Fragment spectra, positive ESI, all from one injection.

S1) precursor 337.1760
Major [over 50%]: [337.1760 [precursor],85.0286 [C4H5O2+],148.0758 [C9H10NO+ loss of C8H15NO4],176.0708 [C10H10NO2+ loss of C7H15NO3]]
Moderate [15 to 50%]: [94.0653 [C6H8N+],278.1022 [C14H16NO5+ loss of C3H9N],60.0813 [C3H10N+]]
Minor [up to 15%]: [194.0814 [C10H12NO3+ loss of C7H13NO2],185.0446 [C8H9O5+ loss of C9H16N2],144.1021 [C7H14NO2+ loss of C10H11NO3],130.0652 [C9H8N+],130.0863,101.0235,149.0795,177.0745,162.1127,161.0594,57.0340]
Call: C17H25N2O5+; most likely C17H24N2O5 as [M+H]+. No structure assigned. Observed at 135 s.
Possible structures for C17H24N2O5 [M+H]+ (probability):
  C[N+](C)(C)CC(CC(=O)[O-])OC(=O)CCC(=O)Nc1ccccc1 (in silico) 22%
  other 78%

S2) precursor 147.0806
Major [over 50%]: [147.0807 [precursor],91.0544 [C7H7+ loss of C3H4O]]
Moderate [15 to 50%]: [119.0857 [C9H11+ loss of CO],84.0446,130.0500,105.0700 [C8H9+ loss of C2H2O]]
Minor [up to 15%]: [119.0494 [C8H7O+ loss of C2H4],103.0543 [C8H7+ loss of C2H4O],120.0444,123.9645,117.0700 [C9H9+ loss of CH2O],137.0961,118.0654,84.0810,129.0701 [C10H9+ loss of H2O],107.0492 [C7H7O+ loss of C3H4],132.0570,79.0544 [C6H7+ loss of C4H4O],92.0496,95.0493 [C6H7O+ loss of C4H4],92.0576,55.0184,101.0711,56.9653,130.0298,102.0551,93.0702,55.0548]
Call: The ion is C10H11O+. Possibly formed in the source. Observed at 135 s.

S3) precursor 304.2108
Major [over 50%]: [85.0286 [C4H5O2+],304.2118 [precursor]]
Moderate [15 to 50%]: [102.0551 [C4H8NO2+],160.0760 [C10H10NO+ loss of C5H20O4],145.0498 [C6H9O4+ loss of C9H21NO],86.0966 [C5H12N+]]
Minor [up to 15%]: [144.0658 [C6H10NO3+ loss of C9H20O2],130.0653 [C9H8N+ loss of C6H22O5],60.0813 [C3H10N+],147.0807 [C10H11O+ loss of C5H19NO4],101.0963 [C6H13O+],215.0743,287.1391,172.0607,165.0912 [C10H13O2+ loss of C5H17NO3],287.0952,135.0805 [C9H11O+ loss of C6H19NO4],125.0963 [C8H13O+ loss of C7H17NO4],144.1021 [C7H14NO2+ loss of C8H16O3],159.0919,132.1022 [C6H14NO2+ loss of C9H16O3],188.0708,197.0635,119.0858,259.1109,97.1013,143.1069,130.0504]
Call: [M+H]+ of CAR 8:0;O, C15H29NO5 (rule-based lipid annotation). The places of the oxygens and of any double bond are not determined. Observed at 136 s.

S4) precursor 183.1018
Major [over 50%]: [137.0962 [C9H13O+ loss of CH2O2],119.0857 [C9H11+ loss of CH2O2 + H2O],95.0856 [C7H11+ loss of C3H4O3]]
Moderate [15 to 50%]: [109.1013 [C8H13+ loss of C2H2O3],165.0912 [C10H13O2+ loss of H2O],109.0649 [C7H9O+ loss of C3H6O2],93.0700 [C7H9+ loss of C3H6O3],91.0543 [C7H7+ loss of C3H8O3],183.1018 [precursor],67.0546 [C5H7+ loss of C5H8O3],147.0806 [C10H11O+ loss of 2 H2O],139.0744,123.0805 [C8H11O+ loss of C2H4O2],81.0701 [C6H9+ loss of C4H6O3]]
Minor [up to 15%]: [107.0493 [C7H7O+ loss of C3H8O2],126.0663,79.0545 [C6H7+ loss of C4H8O3],69.0339 [C4H5O+ loss of C6H10O2],105.0700 [C8H9+ loss of C2H6O3],113.9638,105.0336 [C7H5O+ loss of C3H10O2],95.0492 [C6H7O+ loss of C4H8O2],71.0495 [C4H7O+ loss of C6H8O2],55.0184 [C3H3O+ loss of C7H12O2],107.0396,137.0604 [C8H9O2+ loss of C2H6O],140.0818,106.0369]
Call: The ion is C10H15O3+. Possibly formed in the source. Observed at 136 s.

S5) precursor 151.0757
Major [over 50%]: [151.0757 [precursor],123.0806 [C8H11O+ loss of CO]]
Moderate [15 to 50%]: [105.0700 [C8H9+ loss of CH2O2],81.0702 [C6H9+ loss of C3H2O2],107.0857 [C8H11+ loss of CO2],95.0857 [C7H11+ loss of C2O2],133.1013,93.0701 [C7H9+ loss of C2H2O2],91.0544 [C7H7+ loss of C2H4O2],109.0650 [C7H9O+ loss of C2H2O],67.0547 [C5H7+ loss of C4H4O2],109.1014,110.0602,132.0446]
Minor [up to 15%]: [79.0545 [C6H7+ loss of C3H4O2],95.0492 [C6H7O+ loss of C3H4O],123.1169,107.0492 [C7H7O+ loss of C2H4O],133.0649 [C9H9O+ loss of H2O],134.0603,95.0130 [C5H3O2+ loss of C4H8],108.0574,122.0602,119.0493 [C8H7O+ loss of CH4O],55.0185 [C3H3O+ loss of C6H8O],123.0446 [C7H7O2+ loss of C2H4],105.0338 [C7H5O+ loss of C2H6O],133.0287]
Call: The ion is C9H11O2+. Possibly formed in the source. Observed at 137 s.

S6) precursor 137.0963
Major [over 50%]: [91.0544 [C7H7+ loss of C2H6O],95.0856 [C7H11+ loss of C2H2O],137.0963 [precursor],81.0701 [C6H9+ loss of C3H4O],93.0700 [C7H9+ loss of C2H4O],67.0547 [C5H7+ loss of C4H6O]]
Moderate [15 to 50%]: [119.0857 [C9H11+ loss of H2O],109.1013 [C8H13+ loss of CO],109.0649 [C7H9O+ loss of C2H4],120.0445,79.0545 [C6H7+ loss of C3H6O]]
Minor [up to 15%]: [69.0339 [C4H5O+ loss of C5H8],95.0492 [C6H7O+ loss of C3H6],92.0576,55.0184 [C3H3O+ loss of C6H10],122.0363,69.0703 [C5H9+ loss of C4H4O],119.0494,94.0414,94.0732,57.0704,55.0548,107.0856,81.0338,108.0886,82.0734,110.0602,57.0341]
Call: The ion is C9H13O+. Observed at 137 s.

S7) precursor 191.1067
Major [over 50%]: [191.1066 [precursor],131.0857 [C10H11+ loss of C2H4O2],145.1013 [C11H13+ loss of CH2O2]]
Moderate [15 to 50%]: [173.0964 [C12H13O+ loss of H2O],163.1120 [C11H15O+ loss of CO],91.0544 [C7H7+ loss of C5H8O2],107.0493 [C7H7O+ loss of C5H8O],146.0601,133.0649 [C9H9O+ loss of C3H6O],149.0963 [C10H13O+ loss of C2H2O],105.0701 [C8H9+ loss of C4H6O2]]
Minor [up to 15%]: [117.0700 [C9H9+ loss of C3H6O2],120.0810,163.0758 [C10H11O2+ loss of C2H4],107.0857 [C8H11+ loss of C4H4O2],155.0857 [C12H11+ loss of 2 H2O],95.0493 [C6H7O+ loss of C6H8O],121.1013 [C9H13+ loss of C3H2O2],133.1013 [C10H13+ loss of C2H2O2],93.0701 [C7H9+ loss of C5H6O2],79.0545 [C6H7+ loss of C6H8O2],147.0806 [C10H11O+ loss of C2H4O],67.0546 [C5H7+ loss of C7H8O2],72.0811,135.0806 [C9H11O+ loss of C3H4O],97.0650 [C6H9O+ loss of C6H6O],129.0702 [C10H9+ loss of C2H6O2],145.0653 [C10H9O+ loss of C2H6O]]
Call: The ion is best explained as C12H15O2+. Observed at 139 s.

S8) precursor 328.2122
Major [over 50%]: [328.2120 [precursor],85.0286 [C4H5O2+]]
Moderate [15 to 50%]: [107.0857 [C8H11+],149.0964 [C10H13O+ loss of C7H17NO4],60.0813 [C3H10N+],121.1013 [C9H13+],167.1069 [C10H15O2+ loss of C7H15NO3]]
Minor [up to 15%]: [79.0545 [C6H7+],93.0700 [C7H9+],81.0702 [C6H9+],57.0341 [C3H5O+],131.0857 [C10H11+ loss of C7H19NO5],144.1021 [C7H14NO2+ loss of C10H16O3],123.1170 [C9H15+],139.1119 [C9H15O+ loss of C8H15NO4],109.0649 [C7H9O+],125.0962 [C8H13O+],105.0701 [C8H9+],157.0497 [C7H9O4+ loss of C10H21NO],137.0599 [C8H9O2+ loss of C9H21NO3],269.1379,164.0378,95.0857,185.1180,183.1141,67.0546,165.0917,122.0270]
Call: acylcarnitine; CAR 10:2;O; C17H29NO5; [M+H]+. Only the carbons, unsaturation and extra oxygens of the chain are known. Observed at 139 s.

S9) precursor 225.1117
Major [over 50%]: [207.1016 [C12H15O3+ loss of H2O],179.1068 [C11H15O2+ loss of CH2O2],161.0965 [C11H13O+ loss of CH2O2 + H2O],189.0913 [C12H13O2+ loss of 2 H2O]]
Moderate [15 to 50%]: [119.0858 [C9H11+ loss of C3H6O4],225.1086,165.0912 [C10H13O2+ loss of C2H4O2],147.0807 [C10H11O+ loss of C2H6O3],133.1014 [C10H13+ loss of C2H4O4],166.0863,105.0701 [C8H9+ loss of C4H8O4],91.0545 [C7H7+ loss of C5H10O4],121.1014 [C9H13+ loss of C3H4O4],93.0701 [C7H9+ loss of C5H8O4],109.0651 [C7H9O+ loss of C5H8O3],149.0965 [C10H13O+ loss of C2H4O3],107.0493 [C7H7O+ loss of C5H10O3],107.0857 [C8H11+ loss of C4H6O4],79.0546 [C6H7+ loss of C6H10O4]]
Minor [up to 15%]: [137.0964 [C9H13O+ loss of C3H4O3],207.0678,81.0702 [C6H9+ loss of C6H8O4],179.0714 [C10H11O3+ loss of C2H6O],95.0494 [C6H7O+ loss of C6H10O3],123.0806 [C8H11O+ loss of C4H6O3],143.0858 [C11H11+ loss of CH6O4],175.0393,181.1339]
Call: C12H17O4+; most likely C12H16O4 as [M+H]+. No structure assigned. Observed at 140 s.

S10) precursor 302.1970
Major [over 50%]: [302.1963 [precursor],116.0708 [C5H10NO2+ loss of C10H18O3],85.0287 [C4H5O2+],86.0966 [C5H12N+]]
Moderate [15 to 50%]: [71.0859 [C5H11+],102.0551 [C4H8NO2+],72.0812 [C4H10N+],144.0658 [C6H10NO3+ loss of C9H18O2],158.1179 [C8H16NO2+ loss of C7H12O3],143.1181,60.0813 [C3H10N+],141.0911 [C8H13O2+ loss of C7H15NO3],171.1130,99.0806 [C6H11O+]]
Minor [up to 15%]: [132.1021 [C6H14NO2+ loss of C9H14O3],180.1021,70.0655 [C4H8N+],203.1398,167.0706,81.0702 [C6H9+],95.0858 [C7H11+],172.0609 [C7H10NO4+ loss of C8H18O],139.0757 [C8H11O2+ loss of C7H17NO3],135.1170 [C10H15+ loss of C5H13NO5],130.0501 [C5H8NO3+ loss of C10H20O2],144.1022 [C7H14NO2+ loss of C8H14O3],93.0701 [C7H9+],177.1276 [C12H17O+ loss of C3H11NO4]]
Call: [M+H]+ of CAR 8:1;O, C15H27NO5 (rule-based lipid annotation). The places of the oxygens and of any double bond are not determined. Observed at 140 s.

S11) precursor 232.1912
Major [over 50%]: [214.1805 [C12H24NO2+ loss of H2O],196.1699 [C12H22NO+ loss of 2 H2O]]
Moderate [15 to 50%]: [232.1912 [precursor],95.0857 [C7H11+ loss of C5H15NO3]]
Minor [up to 15%]: [161.1329 [C12H17+ loss of H9NO3],81.0702 [C6H9+ loss of C6H17NO3],133.1014 [C10H13+ loss of C2H13NO3],69.0703 [C5H9+ loss of C7H17NO3],135.1170 [C10H15+ loss of C2H11NO3],179.1433 [C12H19O+ loss of 2 H2O + NH3],215.1841,130.0654,197.1733,70.0656 [C4H8N+ loss of C8H18O3],107.0857 [C8H11+ loss of C4H15NO3],121.1015 [C9H13+ loss of C3H13NO3],83.0858 [C6H11+ loss of C6H15NO3],109.1014 [C8H13+ loss of C4H13NO3],119.0858 [C9H11+ loss of C3H15NO3],93.0701 [C7H9+ loss of C5H17NO3],156.0811,137.1327 [C10H17+ loss of C2H9NO3],85.0287,177.1641,67.0547,97.1014,151.1121,105.0701]
Call: C12H26NO3+; most likely C12H25NO3 as [M+H]+. No structure assigned. Observed at 141 s.

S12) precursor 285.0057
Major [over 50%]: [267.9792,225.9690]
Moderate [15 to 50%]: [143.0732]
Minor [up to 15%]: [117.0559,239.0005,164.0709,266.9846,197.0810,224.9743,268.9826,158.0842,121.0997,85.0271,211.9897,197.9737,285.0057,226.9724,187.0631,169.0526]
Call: Unknown. Observed at 141 s.

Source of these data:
Source: Homo sapiens
Acquired on: Q Exactive
Run details: extract: methanol; material: urine; clinical group: healthy; method: C18 positive ESI, Q Exactive
Project: Amerindians UrbanizationGradient
Keywords: feces, urine, skin, urban
MassIVE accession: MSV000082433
